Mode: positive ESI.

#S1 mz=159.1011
81.070  10 "C6H9+", 88.076  31, 95.086  8 "C7H11+", 97.065  100 "C6H9O+", 113.060  16 "C6H9O2+", 113.964  28, 128.951  14, 131.974  12
141.091  44 "C8H13O2+", 146.961  9
Annotation: Likely formula C8H14O3 ([M+H]+, ion C8H15O3+). Elutes at 44 s.

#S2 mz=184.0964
97.065  41 "C6H9O+", 98.060  95 "C5H8NO+", 99.044  56 "C5H7O2+", 109.065  45 "C7H9O+", 121.065  43 "C8H9O+", 125.060  100 "C7H9O2+", 139.075  44 "C8H11O2+", 153.055  41 "C8H9O3+"
166.088  75, 184.099  42
Annotation: Composition C9H14NO3+; not identified further. Elutes at 50 s.

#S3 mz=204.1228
76.040  95 "C2H6NO2+", 85.102  60 "C6H13+", 120.029  100 "C3H6NO4+", 124.039  42 "C6H6NO2+", 141.091  97 "C8H13O2+", 160.133  75 "C8H18NO2+", 168.102  63 "C9H14NO2+", 169.086  78 "C9H13O3+"
186.112  64 "C9H16NO3+", 188.070  77
Annotation: Composition C9H18NO4+; not identified further. Elutes at 54 s.

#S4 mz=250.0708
85.029  100 "C4H5O2+", 93.058  12 "C6H7N+•", 94.066  39 "C6H8N+", 108.081  12, 120.045  24 "C7H6NO+", 132.104  15, 176.071  18 "C10H10NO2+", 188.073  12
204.065  74 "C11H10NO3+", 205.069  14
Annotation: Likely formula C12H11NO5 ([M+H]+, ion C12H12NO5+). Elutes at 49 s.

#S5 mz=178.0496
91.055  11 "C7H7+", 97.065  13, 119.049  26 "C8H7O+", 132.044  100 "C8H6NO+", 133.050  10, 134.060  22 "C8H8NO+", 135.082  11, 141.091  10
147.046  13, 178.050  68 "precursor"
Annotation: Likely formula C9H7NO3 ([M+H]+, ion C9H8NO3+). Elutes at 52 s.

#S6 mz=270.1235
89.060  1, 103.039  2, 106.065  3 "C7H8N+", 119.061  40 "C7H7N2+", 120.064  3, 134.060  36 "C8H8NO+", 135.063  4, 209.165  3
227.175  17, 270.123  100 "precursor"
Annotation: Likely formula C15H15N3O2 ([M+H]+, ion C15H16N3O2+). Elutes at 54 s.

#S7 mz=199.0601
95.050  44 "C6H7O+", 99.044  13 "C5H7O2+", 123.044  27 "C7H7O2+", 139.075  12, 140.047  100 "C7H8O3+•", 155.070  26 "C8H11O3+", 164.070  12, 171.085  24
181.086  12, 199.063  11
Annotation: Composition C9H11O5+; not identified further. Elutes at 57 s.

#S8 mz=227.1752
79.055  2 "C6H7+", 96.081  18 "C6H10N+", 97.085  1, 113.107  3 "C6H13N2+", 114.055  2 "C5H8NO2+", 114.092  14 "C6H12NO+", 167.070  12, 209.165  21 "C12H21N2O+"
210.168  4, 227.175  100 "precursor"
Annotation: Composition C12H23N2O2+; not identified further. Elutes at 54 s.

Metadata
Study organism: Bike
MS platform: Q Exactive
Study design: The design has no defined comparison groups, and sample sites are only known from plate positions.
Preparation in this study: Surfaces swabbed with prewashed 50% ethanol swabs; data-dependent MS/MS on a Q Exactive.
Sample metadata: extract: 50% ethanol swab; setting: bike and helmet surfaces; material: swab of bike, helmet or lock surface
Title: Wide MS Course Human Habitat Group 1
